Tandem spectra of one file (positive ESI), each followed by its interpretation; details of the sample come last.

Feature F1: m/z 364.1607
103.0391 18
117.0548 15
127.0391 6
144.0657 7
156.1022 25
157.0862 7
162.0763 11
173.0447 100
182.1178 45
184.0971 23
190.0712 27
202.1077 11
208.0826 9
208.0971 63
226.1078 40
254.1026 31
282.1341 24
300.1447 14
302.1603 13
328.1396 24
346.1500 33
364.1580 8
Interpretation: Likely formula C15H25NO9 ([M+H]+, ion C15H26NO9+). RT = 2.5 min.
Peak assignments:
- m/z 364.1580 precursor
- m/z 346.1500 C15H24NO8+ (H2O lost)
- m/z 328.1396 C15H22NO7+ (2 H2O lost)
- m/z 302.1603 C14H24NO6+ (CH2O3 lost)
- m/z 300.1447 C14H22NO6+ (CH2O2 + H2O lost)
- m/z 282.1341 C14H20NO5+ (CH6O4 lost)
- m/z 254.1026 C12H16NO5+ (C3H10O4 lost)
- m/z 226.1078 C11H16NO4+ (C4H10O5 lost)
- m/z 208.0826 C7H14NO6+ (C8H12O3 lost)
- m/z 202.1077 C9H16NO4+ (C6H10O5 lost)
- m/z 190.0712 C7H12NO5+ (C8H14O4 lost)
- m/z 184.0971 C9H14NO3+ (C6H12O6 lost)
- m/z 182.1178 C10H16NO2+ (C5H10O7 lost)
- m/z 173.0447 C7H9O5+ (C8H17NO4 lost)
- m/z 162.0763 C6H12NO4+
- m/z 157.0862 C8H13O3+
- m/z 156.1022 C8H14NO2+
- m/z 144.0657 C6H10NO3+
- m/z 127.0391 C6H7O3+
- m/z 117.0548 C5H9O3+
- m/z 103.0391 C4H7O3+

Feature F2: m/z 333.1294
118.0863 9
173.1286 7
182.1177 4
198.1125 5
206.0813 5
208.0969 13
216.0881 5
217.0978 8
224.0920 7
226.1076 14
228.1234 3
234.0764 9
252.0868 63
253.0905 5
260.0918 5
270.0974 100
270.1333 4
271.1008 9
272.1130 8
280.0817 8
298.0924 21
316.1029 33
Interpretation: Ion formula C13H21N2O8+; adduct and structure open. Class: Carboxylic acids and derivatives. RT = 2.6 min.
Peak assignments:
- m/z 316.1029 C13H18NO8+ (NH3 lost)
- m/z 298.0924 C13H16NO7+ (H2O + NH3 lost)
- m/z 280.0817 C13H14NO6+ (2 H2O + NH3 lost)
- m/z 272.1130 C12H18NO6+ (CH3NO2 lost)
- m/z 270.0974 C12H16NO6+ (CH5NO2 lost)
- m/z 252.0868 C12H14NO5+ (CH7NO3 lost)
- m/z 234.0764 C12H12NO4+ (CH9NO4 lost)
- m/z 226.1076 C11H16NO4+ (C2H5NO4 lost)
- m/z 224.0920 C11H14NO4+ (C2H7NO4 lost)
- m/z 217.0978 C12H13N2O2+ (CH8O6 lost)
- m/z 208.0969 C11H14NO3+ (C2H7NO5 lost)
- m/z 206.0813 C11H12NO3+ (C2H9NO5 lost)
- m/z 198.1125 C10H16NO3+ (C3H5NO5 lost)
- m/z 182.1177 C10H16NO2+ (C3H5NO6 lost)
- m/z 173.1286 C8H17N2O2+ (C5H4O6 lost)
- m/z 118.0863 C5H12NO2+

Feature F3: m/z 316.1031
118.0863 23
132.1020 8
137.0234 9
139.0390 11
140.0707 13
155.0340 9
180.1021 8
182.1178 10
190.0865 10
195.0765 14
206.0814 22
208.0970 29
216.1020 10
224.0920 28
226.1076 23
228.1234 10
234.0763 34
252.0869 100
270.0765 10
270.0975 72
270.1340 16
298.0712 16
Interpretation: Ion formula C13H18NO8+; adduct and structure open. Class: Carboxylic acids and derivatives. RT = 2.6 min.
Peak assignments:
- m/z 270.0975 C12H16NO6+ (CH2O2 lost)
- m/z 252.0869 C12H14NO5+ (CH2O2 + H2O lost)
- m/z 234.0763 C12H12NO4+ (CH6O4 lost)
- m/z 228.1234 C11H18NO4+ (C2O4 lost)
- m/z 226.1076 C11H16NO4+ (C2H2O4 lost)
- m/z 224.0920 C11H14NO4+ (C2H4O4 lost)
- m/z 208.0970 C11H14NO3+ (C2H4O5 lost)
- m/z 206.0814 C11H12NO3+ (C2H6O5 lost)
- m/z 190.0865 C11H12NO2+ (C2H6O6 lost)
- m/z 182.1178 C10H16NO2+ (C3H2O6 lost)
- m/z 180.1021 C10H14NO2+ (C3H4O6 lost)
- m/z 155.0340 C7H7O4+ (C6H11NO4 lost)
- m/z 140.0707 C7H10NO2+ (C6H8O6 lost)
- m/z 139.0390 C7H7O3+ (C6H11NO5 lost)
- m/z 137.0234 C7H5O3+ (C6H13NO5 lost)
- m/z 132.1020 C6H14NO2+ (C7H4O6 lost)
- m/z 118.0863 C5H12NO2+ (C8H6O6 lost)

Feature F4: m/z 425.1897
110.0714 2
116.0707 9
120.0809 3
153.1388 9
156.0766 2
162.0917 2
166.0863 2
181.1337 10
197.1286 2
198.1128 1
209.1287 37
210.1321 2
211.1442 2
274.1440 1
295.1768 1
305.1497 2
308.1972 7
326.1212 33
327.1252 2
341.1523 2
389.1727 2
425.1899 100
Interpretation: Likely formula C18H30N2O8 ([M+Na]+, ion C18H30N2NaO8+). Class: Carboxylic acids and derivatives. Another ion of the same compound would help confirm this. RT = 2.6 min.
Peak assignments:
- m/z 425.1899 precursor
- m/z 326.1212 C13H21NNaO7+ (C5H9NO lost)
- m/z 305.1497 C16H21N2O4+ (C2H9NaO4 lost)
- m/z 211.1442 C11H19N2O2+
- m/z 209.1287 C11H17N2O2+
- m/z 197.1286 C10H17N2O2+
- m/z 181.1337 C10H17N2O+
- m/z 166.0863 C9H12NO2+
- m/z 162.0917 C10H12NO+
- m/z 153.1388 C9H17N2+
- m/z 120.0809 C8H10N+
- m/z 116.0707 C5H10NO2+

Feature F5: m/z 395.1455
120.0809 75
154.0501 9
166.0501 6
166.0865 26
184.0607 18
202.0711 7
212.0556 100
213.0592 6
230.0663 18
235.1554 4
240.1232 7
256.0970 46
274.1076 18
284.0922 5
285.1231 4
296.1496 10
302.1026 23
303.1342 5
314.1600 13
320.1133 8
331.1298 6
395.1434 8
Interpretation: Likely formula C18H22N2O8 ([M+H]+, ion C18H23N2O8+). Class: Carboxylic acids and derivatives. RT = 2.6 min.
Peak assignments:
- m/z 395.1434 precursor
- m/z 331.1298 C17H19N2O5+ (CH2O2 + H2O lost)
- m/z 320.1133 C16H18NO6+ (C2H5NO2 lost)
- m/z 303.1342 C16H19N2O4+ (C2H4O4 lost)
- m/z 302.1026 C16H16NO5+ (C2H7NO3 lost)
- m/z 296.1496 C15H22NO5+ (C3HNO3 lost)
- m/z 285.1231 C16H17N2O3+ (C2H6O5 lost)
- m/z 284.0922 C16H14NO4+ (C2H9NO4 lost)
- m/z 274.1076 C15H16NO4+ (C3H7NO4 lost)
- m/z 256.0970 C15H14NO3+ (C3H9NO5 lost)
- m/z 240.1232 C12H18NO4+ (C6H5NO4 lost)
- m/z 230.0663 C9H12NO6+ (C9H11NO2 lost)
- m/z 212.0556 C9H10NO5+ (C9H13NO3 lost)
- m/z 202.0711 C8H12NO5+ (C10H11NO3 lost)
- m/z 184.0607 C8H10NO4+
- m/z 166.0865 C9H12NO2+
- m/z 166.0501 C8H8NO3+
- m/z 154.0501 C7H8NO3+
- m/z 120.0809 C8H10N+

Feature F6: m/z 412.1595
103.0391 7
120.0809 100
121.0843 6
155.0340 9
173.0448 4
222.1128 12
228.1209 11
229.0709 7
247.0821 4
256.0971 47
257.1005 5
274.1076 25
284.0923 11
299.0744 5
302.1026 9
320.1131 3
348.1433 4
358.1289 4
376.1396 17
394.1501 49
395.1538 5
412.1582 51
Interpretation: Likely formula C19H25NO9 ([M+H]+, ion C19H26NO9+). RT = 2.7 min.
Peak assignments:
- m/z 412.1582 precursor
- m/z 394.1501 C19H24NO8+ (H2O lost)
- m/z 376.1396 C19H22NO7+ (2 H2O lost)
- m/z 358.1289 C19H20NO6+ (3 H2O lost)
- m/z 302.1026 C16H16NO5+ (C3H10O4 lost)
- m/z 284.0923 C16H14NO4+ (C3H12O5 lost)
- m/z 274.1076 C15H16NO4+ (C4H10O5 lost)
- m/z 229.0709 C10H13O6+ (C9H13NO3 lost)
- m/z 222.1128 C12H16NO3+ (C7H10O6 lost)
- m/z 155.0340 C7H7O4+
- m/z 120.0809 C8H10N+
- m/z 103.0391 C4H7O3+

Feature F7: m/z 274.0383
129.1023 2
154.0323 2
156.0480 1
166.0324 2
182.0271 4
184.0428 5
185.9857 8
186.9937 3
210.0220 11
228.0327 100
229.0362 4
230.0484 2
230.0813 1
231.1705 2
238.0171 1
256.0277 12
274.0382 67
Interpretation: Likely formula C10H11NO6S ([M+H]+, ion C10H12NO6S+). Class: Carboxylic acids and derivatives. RT = 2.7 min.
Peak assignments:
- m/z 274.0382 precursor
- m/z 256.0277 C10H10NO5S+ (H2O lost)
- m/z 228.0327 C9H10NO4S+ (CH2O2 lost)
- m/z 210.0220 C9H8NO3S+ (CH2O2 + H2O lost)
- m/z 185.9857 C6H4NO4S+ (C4H8O2 lost)
- m/z 184.0428 C8H10NO2S+ (C2H2O4 lost)

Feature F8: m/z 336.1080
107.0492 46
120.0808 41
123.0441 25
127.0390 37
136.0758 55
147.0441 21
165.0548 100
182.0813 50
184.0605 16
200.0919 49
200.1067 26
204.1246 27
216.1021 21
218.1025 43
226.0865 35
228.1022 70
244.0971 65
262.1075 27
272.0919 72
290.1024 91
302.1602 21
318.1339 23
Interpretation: Likely formula C16H17NO7 ([M+H]+, ion C16H18NO7+). Class: Carboxylic acids and derivatives. RT = 2.8 min.
Peak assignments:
- m/z 290.1024 C15H16NO5+ (CH2O2 lost)
- m/z 272.0919 C15H14NO4+ (CH2O2 + H2O lost)
- m/z 262.1075 C14H16NO4+ (C2H2O3 lost)
- m/z 244.0971 C14H14NO3+ (C2H4O4 lost)
- m/z 228.1022 C14H14NO2+ (C2H4O5 lost)
- m/z 226.0865 C14H12NO2+ (C2H6O5 lost)
- m/z 216.1021 C13H14NO2+ (C3H4O5 lost)
- m/z 200.1067 C13H14NO+ (C3H4O6 lost)
- m/z 200.0919 C9H14NO4+ (C7H4O3 lost)
- m/z 184.0605 C8H10NO4+ (C8H8O3 lost)
- m/z 182.0813 C9H12NO3+ (C7H6O4 lost)
- m/z 165.0548 C9H9O3+ (C7H9NO4 lost)
- m/z 147.0441 C9H7O2+ (C7H11NO5 lost)
- m/z 136.0758 C8H10NO+
- m/z 127.0390 C6H7O3+
- m/z 123.0441 C7H7O2+
- m/z 120.0808 C8H10N+
- m/z 107.0492 C7H7O+

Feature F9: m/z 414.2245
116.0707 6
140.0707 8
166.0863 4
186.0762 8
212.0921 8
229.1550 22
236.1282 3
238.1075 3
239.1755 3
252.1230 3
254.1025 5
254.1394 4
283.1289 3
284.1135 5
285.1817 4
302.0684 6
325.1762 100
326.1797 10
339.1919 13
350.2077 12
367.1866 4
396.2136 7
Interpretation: Likely formula C19H31N3O7 ([M+H]+, ion C19H32N3O7+). RT = 3.0 min.
Peak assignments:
- m/z 396.2136 C19H30N3O6+ (H2O lost)
- m/z 350.2077 C18H28N3O4+ (CH2O2 + H2O lost)
- m/z 339.1919 C17H27N2O5+ (C2H5NO2 lost)
- m/z 325.1762 C16H25N2O5+ (C3H7NO2 lost)
- m/z 284.1135 C13H18NO6+ (C6H14N2O lost)
- m/z 254.1025 C12H16NO5+ (C7H16N2O2 lost)
- m/z 229.1550 C11H21N2O3+ (C8H11NO4 lost)
- m/z 212.0921 C10H14NO4+
- m/z 186.0762 C8H12NO4+
- m/z 140.0707 C7H10NO2+
- m/z 116.0707 C5H10NO2+

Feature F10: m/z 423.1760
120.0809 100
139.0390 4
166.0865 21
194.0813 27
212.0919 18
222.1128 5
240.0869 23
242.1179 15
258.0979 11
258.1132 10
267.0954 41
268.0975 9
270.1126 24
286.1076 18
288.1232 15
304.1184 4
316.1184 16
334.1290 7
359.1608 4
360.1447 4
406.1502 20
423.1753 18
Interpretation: Ion formula C20H27N2O8+; adduct and structure open. Class: Carboxylic acids and derivatives. RT = 3.2 min.
Peak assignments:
- m/z 423.1753 precursor
- m/z 406.1502 C20H24NO8+ (NH3 lost)
- m/z 360.1447 C19H22NO6+ (CH5NO2 lost)
- m/z 359.1608 C19H23N2O5+ (CH2O2 + H2O lost)
- m/z 334.1290 C17H20NO6+ (C3H7NO2 lost)
- m/z 316.1184 C17H18NO5+ (C3H9NO3 lost)
- m/z 304.1184 C16H18NO5+ (C4H9NO3 lost)
- m/z 288.1232 C16H18NO4+ (C4H9NO4 lost)
- m/z 286.1076 C16H16NO4+ (C4H11NO4 lost)
- m/z 270.1126 C16H16NO3+ (C4H11NO5 lost)
- m/z 258.1132 C15H16NO3+ (C5H11NO5 lost)
- m/z 258.0979 C11H16NO6+ (C9H11NO2 lost)
- m/z 242.1179 C15H16NO2+ (C5H11NO6 lost)
- m/z 240.0869 C11H14NO5+ (C9H13NO3 lost)
- m/z 222.1128 C12H16NO3+
- m/z 212.0919 C10H14NO4+
- m/z 194.0813 C10H12NO3+
- m/z 166.0865 C9H12NO2+
- m/z 139.0390 C7H7O3+
- m/z 120.0809 C8H10N+

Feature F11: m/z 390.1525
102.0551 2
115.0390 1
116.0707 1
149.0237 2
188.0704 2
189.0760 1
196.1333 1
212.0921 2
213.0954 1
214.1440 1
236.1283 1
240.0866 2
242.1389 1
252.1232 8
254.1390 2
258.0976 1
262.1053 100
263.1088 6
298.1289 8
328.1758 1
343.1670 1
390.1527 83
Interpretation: Likely formula C18H25NO7 ([M+Na]+, ion C18H25NNaO7+). Class: Carboxylic acids and derivatives. Another ion of the same compound would help confirm this. RT = 3.2 min.
Peak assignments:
- m/z 390.1527 precursor
- m/z 298.1289 C14H20NO6+ (C4H5NaO lost)
- m/z 262.1053 C12H17NNaO4+ (C6H8O3 lost)
- m/z 252.1232 C13H18NO4+ (C5H7NaO3 lost)

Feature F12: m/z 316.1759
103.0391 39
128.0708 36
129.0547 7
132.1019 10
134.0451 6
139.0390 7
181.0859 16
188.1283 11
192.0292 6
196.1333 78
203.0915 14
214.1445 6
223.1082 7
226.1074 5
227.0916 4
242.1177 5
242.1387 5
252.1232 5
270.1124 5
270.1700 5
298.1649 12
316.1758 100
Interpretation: Ion formula C15H26NO6+; adduct and structure open. RT = 3.3 min.
Peak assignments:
- m/z 316.1758 precursor
- m/z 298.1649 C15H24NO5+ (H2O lost)
- m/z 270.1700 C14H24NO4+ (CH2O2 lost)
- m/z 252.1232 C13H18NO4+ (C2H8O2 lost)
- m/z 242.1387 C12H20NO4+ (C3H6O2 lost)
- m/z 227.0916 C11H15O5+ (C4H11NO lost)
- m/z 226.1074 C11H16NO4+ (C4H10O2 lost)
- m/z 214.1445 C11H20NO3+ (C4H6O3 lost)
- m/z 203.0915 C9H15O5+ (C6H11NO lost)
- m/z 196.1333 C11H18NO2+ (C4H8O4 lost)
- m/z 188.1283 C9H18NO3+ (C6H8O3 lost)
- m/z 181.0859 C10H13O3+ (C5H13NO3 lost)
- m/z 139.0390 C7H7O3+ (C8H19NO3 lost)
- m/z 134.0451 C4H8NO4+ (C11H18O2 lost)
- m/z 132.1019 C6H14NO2+ (C9H12O4 lost)
- m/z 129.0547 C6H9O3+ (C9H17NO3 lost)
- m/z 128.0708 C6H10NO2+ (C9H16O4 lost)
- m/z 103.0391 C4H7O3+

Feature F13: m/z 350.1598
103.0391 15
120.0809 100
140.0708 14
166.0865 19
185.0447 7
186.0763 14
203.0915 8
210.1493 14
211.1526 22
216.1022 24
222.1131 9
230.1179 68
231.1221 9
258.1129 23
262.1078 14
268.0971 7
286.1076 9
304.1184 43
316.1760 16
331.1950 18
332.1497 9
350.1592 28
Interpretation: Likely formula C18H23NO6 ([M+H]+, ion C18H24NO6+). Class: Carboxylic acids and derivatives. RT = 3.3 min.
Peak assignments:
- m/z 350.1592 precursor
- m/z 332.1497 C18H22NO5+ (H2O lost)
- m/z 304.1184 C16H18NO5+ (C2H6O lost)
- m/z 286.1076 C16H16NO4+ (C2H8O2 lost)
- m/z 268.0971 C16H14NO3+ (C2H10O3 lost)
- m/z 262.1078 C14H16NO4+ (C4H8O2 lost)
- m/z 258.1129 C15H16NO3+ (C3H8O3 lost)
- m/z 230.1179 C14H16NO2+ (C4H8O4 lost)
- m/z 222.1131 C12H16NO3+ (C6H8O3 lost)
- m/z 216.1022 C13H14NO2+ (C5H10O4 lost)
- m/z 210.1493 C12H20NO2+ (C6H4O4 lost)
- m/z 203.0915 C9H15O5+ (C9H9NO lost)
- m/z 186.0763 C8H12NO4+ (C10H12O2 lost)
- m/z 185.0447 C8H9O5+ (C10H15NO lost)
- m/z 166.0865 C9H12NO2+ (C9H12O4 lost)
- m/z 140.0708 C7H10NO2+
- m/z 120.0809 C8H10N+
- m/z 103.0391 C4H7O3+

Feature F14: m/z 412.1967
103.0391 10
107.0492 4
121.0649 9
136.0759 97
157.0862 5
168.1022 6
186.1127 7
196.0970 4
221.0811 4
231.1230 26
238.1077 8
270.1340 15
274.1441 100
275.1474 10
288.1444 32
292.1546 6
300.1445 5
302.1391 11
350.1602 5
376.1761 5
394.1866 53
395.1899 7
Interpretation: Ion formula C20H30NO8+; adduct and structure open. Class: Carboxylic acids and derivatives. RT = 3.4 min.
Peak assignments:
- m/z 394.1866 C20H28NO7+ (H2O lost)
- m/z 376.1761 C20H26NO6+ (2 H2O lost)
- m/z 350.1602 C18H24NO6+ (C2H6O2 lost)
- m/z 302.1391 C17H20NO4+ (C3H10O4 lost)
- m/z 300.1445 C14H22NO6+ (C6H8O2 lost)
- m/z 292.1546 C16H22NO4+ (C4H8O4 lost)
- m/z 288.1444 C13H22NO6+ (C7H8O2 lost)
- m/z 274.1441 C16H20NO3+ (C4H10O5 lost)
- m/z 270.1340 C13H20NO5+ (C7H10O3 lost)
- m/z 238.1077 C12H16NO4+ (C8H14O4 lost)
- m/z 231.1230 C11H19O5+ (C9H11NO3 lost)
- m/z 221.0811 C12H13O4+ (C8H17NO4 lost)
- m/z 196.0970 C10H14NO3+
- m/z 186.1127 C9H16NO3+
- m/z 168.1022 C9H14NO2+
- m/z 157.0862 C8H13O3+
- m/z 136.0759 C8H10NO+
- m/z 121.0649 C8H9O+
- m/z 107.0492 C7H7O+
- m/z 103.0391 C4H7O3+

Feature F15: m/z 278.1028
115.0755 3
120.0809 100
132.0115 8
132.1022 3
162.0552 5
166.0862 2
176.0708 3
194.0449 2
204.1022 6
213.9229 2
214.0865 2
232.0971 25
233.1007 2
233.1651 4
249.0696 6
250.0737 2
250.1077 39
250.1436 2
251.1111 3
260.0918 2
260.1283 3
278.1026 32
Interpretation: Ion formula C14H16NO5+; adduct and structure open. Class: Carboxylic acids and derivatives. RT = 3.4 min.
Peak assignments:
- m/z 278.1026 precursor
- m/z 250.1077 C13H16NO4+ (CO lost)
- m/z 232.0971 C13H14NO3+ (CH2O2 lost)
- m/z 204.1022 C12H14NO2+ (C2H2O3 lost)
- m/z 162.0552 C9H8NO2+ (C5H8O3 lost)
- m/z 120.0809 C8H10N+ (C6H6O5 lost)

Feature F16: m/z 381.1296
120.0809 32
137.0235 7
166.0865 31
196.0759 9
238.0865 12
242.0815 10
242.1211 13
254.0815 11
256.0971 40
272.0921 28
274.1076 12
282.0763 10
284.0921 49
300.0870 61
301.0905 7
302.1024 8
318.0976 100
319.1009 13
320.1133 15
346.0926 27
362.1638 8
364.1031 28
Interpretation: Ion formula C17H21N2O8+; adduct and structure open. Class: Carboxylic acids and derivatives. RT = 3.4 min.
Peak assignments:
- m/z 364.1031 C17H18NO8+ (NH3 lost)
- m/z 346.0926 C17H16NO7+ (H2O + NH3 lost)
- m/z 320.1133 C16H18NO6+ (CH3NO2 lost)
- m/z 318.0976 C16H16NO6+ (CH5NO2 lost)
- m/z 302.1024 C16H16NO5+ (CH5NO3 lost)
- m/z 300.0870 C16H14NO5+ (CH7NO3 lost)
- m/z 284.0921 C16H14NO4+ (CH7NO4 lost)
- m/z 282.0763 C16H12NO4+ (CH9NO4 lost)
- m/z 274.1076 C15H16NO4+ (C2H5NO4 lost)
- m/z 272.0921 C15H14NO4+ (C2H7NO4 lost)
- m/z 256.0971 C15H14NO3+ (C2H7NO5 lost)
- m/z 254.0815 C15H12NO3+ (C2H9NO5 lost)
- m/z 242.0815 C14H12NO3+ (C3H9NO5 lost)
- m/z 238.0865 C15H12NO2+ (C2H9NO6 lost)
- m/z 196.0759 C13H10NO+ (C4H11NO7 lost)
- m/z 166.0865 C9H12NO2+
- m/z 137.0235 C7H5O3+
- m/z 120.0809 C8H10N+

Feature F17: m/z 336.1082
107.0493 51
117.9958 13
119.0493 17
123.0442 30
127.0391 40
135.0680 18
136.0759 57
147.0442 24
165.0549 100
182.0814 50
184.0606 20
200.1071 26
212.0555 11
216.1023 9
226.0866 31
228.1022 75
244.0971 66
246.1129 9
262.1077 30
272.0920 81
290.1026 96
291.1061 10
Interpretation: Ion formula C16H18NO7+; adduct and structure open. Class: Carboxylic acids and derivatives. RT = 3.4 min.
Peak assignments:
- m/z 290.1026 C15H16NO5+ (CH2O2 lost)
- m/z 272.0920 C15H14NO4+ (CH2O2 + H2O lost)
- m/z 262.1077 C14H16NO4+ (C2H2O3 lost)
- m/z 246.1129 C14H16NO3+ (C2H2O4 lost)
- m/z 244.0971 C14H14NO3+ (C2H4O4 lost)
- m/z 228.1022 C14H14NO2+ (C2H4O5 lost)
- m/z 226.0866 C14H12NO2+ (C2H6O5 lost)
- m/z 216.1023 C13H14NO2+ (C3H4O5 lost)
- m/z 212.0555 C9H10NO5+ (C7H8O2 lost)
- m/z 200.1071 C13H14NO+ (C3H4O6 lost)
- m/z 184.0606 C8H10NO4+ (C8H8O3 lost)
- m/z 182.0814 C9H12NO3+ (C7H6O4 lost)
- m/z 165.0549 C9H9O3+ (C7H9NO4 lost)
- m/z 147.0442 C9H7O2+ (C7H11NO5 lost)
- m/z 136.0759 C8H10NO+
- m/z 135.0680 C8H9NO+•
- m/z 127.0391 C6H7O3+
- m/z 123.0442 C7H7O2+
- m/z 119.0493 C8H7O+
- m/z 107.0493 C7H7O+

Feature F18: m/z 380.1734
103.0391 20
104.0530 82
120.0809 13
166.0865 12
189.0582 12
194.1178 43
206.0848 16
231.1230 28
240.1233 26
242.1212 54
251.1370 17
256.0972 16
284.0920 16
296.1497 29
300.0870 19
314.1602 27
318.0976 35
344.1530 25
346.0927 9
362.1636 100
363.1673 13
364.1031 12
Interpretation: Likely formula C16H29NO7S ([M+H]+, ion C16H30NO7S+). Class: Carboxylic acids and derivatives. RT = 3.5 min.
Peak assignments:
- m/z 362.1636 C16H28NO6S+ (H2O lost)
- m/z 344.1530 C16H26NO5S+ (2 H2O lost)
- m/z 314.1602 C15H24NO6+ (CH6OS lost)
- m/z 296.1497 C15H22NO5+ (CH8O2S lost)
- m/z 242.1212 C12H20NO2S+ (C4H10O5 lost)
- m/z 240.1233 C12H18NO4+ (C4H12O3S lost)
- m/z 231.1230 C11H19O5+ (C5H11NO2S lost)
- m/z 206.0848 C8H16NO3S+ (C8H14O4 lost)
- m/z 194.1178 C11H16NO2+ (C5H14O5S lost)
- m/z 189.0582 C8H13O3S+ (C8H17NO4 lost)
- m/z 166.0865 C9H12NO2+
- m/z 120.0809 C8H10N+
- m/z 104.0530 C4H10NS+
- m/z 103.0391 C4H7O3+

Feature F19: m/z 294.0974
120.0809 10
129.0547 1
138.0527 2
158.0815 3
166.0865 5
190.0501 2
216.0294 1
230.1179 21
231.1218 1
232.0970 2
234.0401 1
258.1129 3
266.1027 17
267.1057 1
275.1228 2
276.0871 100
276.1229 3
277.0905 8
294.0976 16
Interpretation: Likely formula C14H15NO6 ([M+H]+, ion C14H16NO6+). RT = 3.5 min.
Peak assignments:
- m/z 294.0976 precursor
- m/z 276.0871 C14H14NO5+ (H2O lost)
- m/z 266.1027 C13H16NO5+ (CO lost)
- m/z 166.0865 C9H12NO2+ (C5H4O4 lost)
- m/z 120.0809 C8H10N+ (C6H6O6 lost)

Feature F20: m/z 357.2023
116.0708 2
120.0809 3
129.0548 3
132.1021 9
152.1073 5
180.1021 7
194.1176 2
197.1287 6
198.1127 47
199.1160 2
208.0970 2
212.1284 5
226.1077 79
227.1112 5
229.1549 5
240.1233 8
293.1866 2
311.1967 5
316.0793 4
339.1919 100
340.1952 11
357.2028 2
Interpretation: Likely formula C17H28N2O6 ([M+H]+, ion C17H29N2O6+). RT = 3.5 min.
Peak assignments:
- m/z 357.2028 precursor
- m/z 339.1919 C17H27N2O5+ (H2O lost)
- m/z 311.1967 C16H27N2O4+ (CH2O2 lost)
- m/z 240.1233 C12H18NO4+ (C5H11NO2 lost)
- m/z 229.1549 C11H21N2O3+ (C6H8O3 lost)
- m/z 226.1077 C11H16NO4+ (C6H13NO2 lost)
- m/z 212.1284 C11H18NO3+ (C6H11NO3 lost)
- m/z 198.1127 C10H16NO3+ (C7H13NO3 lost)
- m/z 197.1287 C10H17N2O2+ (C7H12O4 lost)
- m/z 180.1021 C10H14NO2+ (C7H15NO4 lost)
- m/z 152.1073 C9H14NO+
- m/z 132.1021 C6H14NO2+

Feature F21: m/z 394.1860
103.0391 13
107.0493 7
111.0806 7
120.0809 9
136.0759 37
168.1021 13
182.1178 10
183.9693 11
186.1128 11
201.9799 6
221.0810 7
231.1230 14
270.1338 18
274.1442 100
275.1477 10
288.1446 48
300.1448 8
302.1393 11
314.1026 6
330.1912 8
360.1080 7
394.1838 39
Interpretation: Best ion formula, uncertain: C20H28NO7+. RT = 3.5 min.
Peak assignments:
- m/z 394.1838 precursor
- m/z 314.1026 C17H16NO5+ (C3H12O2 lost)
- m/z 302.1393 C17H20NO4+ (C3H8O3 lost)
- m/z 300.1448 C14H22NO6+ (C6H6O lost)
- m/z 288.1446 C13H22NO6+ (C7H6O lost)
- m/z 274.1442 C16H20NO3+ (C4H8O4 lost)
- m/z 270.1338 C13H20NO5+ (C7H8O2 lost)
- m/z 231.1230 C11H19O5+ (C9H9NO2 lost)
- m/z 221.0810 C12H13O4+ (C8H15NO3 lost)
- m/z 186.1128 C9H16NO3+
- m/z 182.1178 C10H16NO2+
- m/z 168.1021 C9H14NO2+
- m/z 136.0759 C8H10NO+
- m/z 120.0809 C8H10N+
- m/z 111.0806 C7H11O+
- m/z 107.0493 C7H7O+
- m/z 103.0391 C4H7O3+

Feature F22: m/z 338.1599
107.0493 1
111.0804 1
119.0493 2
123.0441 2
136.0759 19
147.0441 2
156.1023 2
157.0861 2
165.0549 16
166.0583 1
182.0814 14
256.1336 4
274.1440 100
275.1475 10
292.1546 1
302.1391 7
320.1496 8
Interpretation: Likely formula C17H23NO6 ([M+H]+, ion C17H24NO6+). Class: Carboxylic acids and derivatives. RT = 3.6 min.
Peak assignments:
- m/z 320.1496 C17H22NO5+ (H2O lost)
- m/z 302.1391 C17H20NO4+ (2 H2O lost)
- m/z 274.1440 C16H20NO3+ (CH2O2 + H2O lost)
- m/z 182.0814 C9H12NO3+ (C8H12O3 lost)
- m/z 165.0549 C9H9O3+ (C8H15NO3 lost)
- m/z 136.0759 C8H10NO+

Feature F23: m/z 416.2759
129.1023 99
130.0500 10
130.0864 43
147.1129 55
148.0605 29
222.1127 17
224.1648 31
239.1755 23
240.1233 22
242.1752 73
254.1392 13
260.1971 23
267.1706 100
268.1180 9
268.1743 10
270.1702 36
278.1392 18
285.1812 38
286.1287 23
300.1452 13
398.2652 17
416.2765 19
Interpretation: Likely formula C20H37N3O6 ([M+H]+, ion C20H38N3O6+). RT = 3.6 min.
Peak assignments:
- m/z 416.2765 precursor
- m/z 398.2652 C20H36N3O5+ (H2O lost)
- m/z 300.1452 C14H22NO6+ (C6H16N2 lost)
- m/z 286.1287 C13H20NO6+ (C7H18N2 lost)
- m/z 285.1812 C14H25N2O4+ (C6H13NO2 lost)
- m/z 270.1702 C14H24NO4+ (C6H14N2O2 lost)
- m/z 267.1706 C14H23N2O3+ (C6H15NO3 lost)
- m/z 260.1971 C12H26N3O3+ (C8H12O3 lost)
- m/z 254.1392 C13H20NO4+ (C7H18N2O2 lost)
- m/z 242.1752 C13H24NO3+ (C7H14N2O3 lost)
- m/z 240.1233 C12H18NO4+ (C8H20N2O2 lost)
- m/z 239.1755 C13H23N2O2+ (C7H15NO4 lost)
- m/z 224.1648 C13H22NO2+ (C7H16N2O4 lost)
- m/z 222.1127 C12H16NO3+ (C8H22N2O3 lost)
- m/z 148.0605 C5H10NO4+
- m/z 147.1129 C6H15N2O2+
- m/z 130.0864 C6H12NO2+
- m/z 130.0500 C5H8NO3+
- m/z 129.1023 C6H13N2O+

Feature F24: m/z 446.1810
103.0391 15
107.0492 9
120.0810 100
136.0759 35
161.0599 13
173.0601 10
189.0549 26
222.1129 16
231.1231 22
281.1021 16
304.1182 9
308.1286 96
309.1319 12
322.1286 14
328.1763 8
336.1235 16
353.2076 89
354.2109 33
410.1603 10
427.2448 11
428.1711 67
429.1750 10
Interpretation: Likely formula C23H27NO8 ([M+H]+, ion C23H28NO8+). Class: Carboxylic acids and derivatives. RT = 3.8 min.
Peak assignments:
- m/z 428.1711 C23H26NO7+ (H2O lost)
- m/z 410.1603 C23H24NO6+ (2 H2O lost)
- m/z 336.1235 C20H18NO4+ (C3H10O4 lost)
- m/z 322.1286 C16H20NO6+ (C7H8O2 lost)
- m/z 308.1286 C19H18NO3+ (C4H10O5 lost)
- m/z 304.1182 C16H18NO5+ (C7H10O3 lost)
- m/z 281.1021 C14H17O6+ (C9H11NO2 lost)
- m/z 231.1231 C11H19O5+
- m/z 222.1129 C12H16NO3+
- m/z 189.0549 C11H9O3+
- m/z 173.0601 C11H9O2+
- m/z 161.0599 C10H9O2+
- m/z 136.0759 C8H10NO+
- m/z 120.0810 C8H10N+
- m/z 107.0492 C7H7O+
- m/z 103.0391 C4H7O3+

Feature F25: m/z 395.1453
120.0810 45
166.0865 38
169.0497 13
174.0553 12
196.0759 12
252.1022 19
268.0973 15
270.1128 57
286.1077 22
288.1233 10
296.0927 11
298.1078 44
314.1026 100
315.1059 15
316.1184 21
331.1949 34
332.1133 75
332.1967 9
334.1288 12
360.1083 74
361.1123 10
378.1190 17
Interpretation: Likely formula C18H19NO8 ([M+NH4]+, ion C18H23N2O8+). Class: Carboxylic acids and derivatives. RT = 3.8 min.
Peak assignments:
- m/z 378.1190 C18H20NO8+ (NH3 lost)
- m/z 360.1083 C18H18NO7+ (H2O + NH3 lost)
- m/z 334.1288 C17H20NO6+ (CH3NO2 lost)
- m/z 332.1133 C17H18NO6+ (CH5NO2 lost)
- m/z 316.1184 C17H18NO5+ (CH5NO3 lost)
- m/z 314.1026 C17H16NO5+ (CH7NO3 lost)
- m/z 298.1078 C17H16NO4+ (CH7NO4 lost)
- m/z 296.0927 C17H14NO4+ (CH9NO4 lost)
- m/z 288.1233 C16H18NO4+ (C2H5NO4 lost)
- m/z 286.1077 C16H16NO4+ (C2H7NO4 lost)
- m/z 270.1128 C16H16NO3+ (C2H7NO5 lost)
- m/z 268.0973 C16H14NO3+ (C2H9NO5 lost)
- m/z 252.1022 C16H14NO2+ (C2H9NO6 lost)
- m/z 196.0759 C13H10NO+ (C5H13NO7 lost)
- m/z 174.0553 C10H8NO2+
- m/z 169.0497 C8H9O4+
- m/z 166.0865 C9H12NO2+
- m/z 120.0810 C8H10N+

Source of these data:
Species: Novosphingobium sp. CF614
Mass spectrometer: Q Exactive
Study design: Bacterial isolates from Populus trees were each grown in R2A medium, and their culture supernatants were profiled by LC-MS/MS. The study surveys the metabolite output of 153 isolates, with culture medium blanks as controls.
Medium: R2A
Material: culture supernatant
Strain: Novosphingobium sp. CF614
Extract: methanol-water (1:1)
Method: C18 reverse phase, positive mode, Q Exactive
Study: Populus trees 153 microbial isolates
Repository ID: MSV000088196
